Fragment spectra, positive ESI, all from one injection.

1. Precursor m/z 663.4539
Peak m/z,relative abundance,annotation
165.1133,0.20,
257.2166,0.17,
307.1136,0.24,C23H15O+
327.0773,0.51,
328.0857,0.19,
378.3994,0.17,
383.1371,0.23,C22H24O4P+
384.1515,0.27,
418.9729,0.19,
439.1997,0.51,C26H32O4P+
440.2011,0.49,
458.2956,0.20,
495.2660,1.00,C30H40O4P+
496.2670,0.54,
551.3289,0.34,C34H48O4P+
552.3358,0.20,
608.2852,0.18,
661.4485,0.23,
Assignment: The ion is C42H64O4P+. (p = 0.91). Elutes at 8.3 min.
Structure candidates for C42H63O4P [M+H]+, most likely first: Tris(2,4-di-tert-butylphenyl)phosphate, CC(C)(C)c1ccc(OP(=O)(Oc2ccc(C(C)(C)C)cc2C(C)(C)C)Oc2ccc(C(C)(C)C)cc2C(C)(C)C)c(C(C)(C)C)c1 (10%) | other (90%)

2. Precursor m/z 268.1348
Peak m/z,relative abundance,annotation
47.0105,0.05,
67.0687,0.06,
116.1051,0.17,
123.1076,0.06,
138.8915,0.07,
165.0661,0.08,
177.0665,0.05,
189.0669,0.07,
190.0762,0.21,
191.0857,1.00,C15H11+ (C2H7NO2 lost)
192.0890,0.18,
205.0642,0.05,C15H9O+ (C2H9NO lost)
218.0614,0.07,
219.0784,0.20,C16H11O+ (CH7NO lost)
220.0844,0.10,
221.0832,0.05,
237.0939,0.11,
238.0937,0.08,
Assignment: The ion is C17H18NO2+. Likely class: Aporphines. (p = 0.99). Elutes at 3.1 min.

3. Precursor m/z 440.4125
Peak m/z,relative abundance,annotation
95.0876,0.07,
102.0918,0.27,C5H12NO+
128.1148,0.05,
239.2359,0.09,C16H31O+
250.8748,0.05,
283.2628,1.00,C18H35O2+
284.2660,0.25,
285.2653,0.08,
297.0111,0.05,
300.2846,0.18,
340.3189,0.76,C21H42NO2+
341.1987,0.06,
341.3236,0.28,
342.3214,0.09,
366.3454,0.08,
371.1628,0.05,
384.3367,0.07,
440.4099,0.17,C27H54NO3+ precursor
Assignment: Likely formula C27H53NO3 ([M+H]+, ion C27H54NO3+). Likely class: Fatty Acyls. (p = 0.92). Elutes at 6.0 min.
Structure candidates for C27H53NO3 [M+H]+, most likely first: CCCCCCCCCCCCCCCC(=O)OCCN1C(C)(C)CC(O)CC1(C)C (in silico) (21%) | other (79%)

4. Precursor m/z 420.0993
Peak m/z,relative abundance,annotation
74.0876,0.05,
76.0153,0.06,
89.9944,0.05,
97.9533,0.07,
104.9955,0.05,
121.9577,0.06,
122.9863,0.05,
123.0239,1.00,
124.0283,0.07,
149.0781,0.05,
165.0425,0.07,
165.0721,0.44,C10H10FO+
166.0709,0.08,
194.0983,0.08,C11H13FNO+
206.0922,0.07,
238.0213,0.05,
253.1023,0.06,C17H14FO+
404.0826,0.13,
Assignment: The ion is C21H24BrFNO2+. (p = 1.00). Elutes at 4.1 min.

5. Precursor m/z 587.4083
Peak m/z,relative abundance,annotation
122.0350,0.06,
137.0606,1.00,C8H9O2+
137.0937,0.04,
138.0639,0.14,
141.1251,0.13,C9H17O+
159.1528,0.04,
294.2077,0.12,
314.1376,0.04,C18H20NO4+
341.1549,0.04,
491.2973,0.05,
532.1196,0.04,
Assignment: The ion is C34H55N2O6+. Likely class: Phenols. (p = 1.00). Elutes at 5.1 min.
Structure candidates for C17H27NO3 [2M+H]+, most likely first: Nordihydrocapsaicin, COc1cc(CNC(=O)CCCCCC(C)C)ccc1O (30%) | Nonivamide, CCCCCCCCC(=O)NCc1ccc(O)c(OC)c1 (30%) | other (40%)

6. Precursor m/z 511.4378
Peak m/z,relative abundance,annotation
121.0650,1.00,C8H9O+
122.0695,0.07,
136.0864,0.05,C7H10N3+
242.1290,0.55,C14H16N3O+
243.1311,0.20,
244.1382,0.07,
Assignment: The ion is C32H55N4O+. (p = 1.00). Elutes at 6.6 min.

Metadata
Instrument: maXis
Dose: 10 µM
Run type: standard
Extract: methanol
Dataset: NIH Pharmacologically Active Library
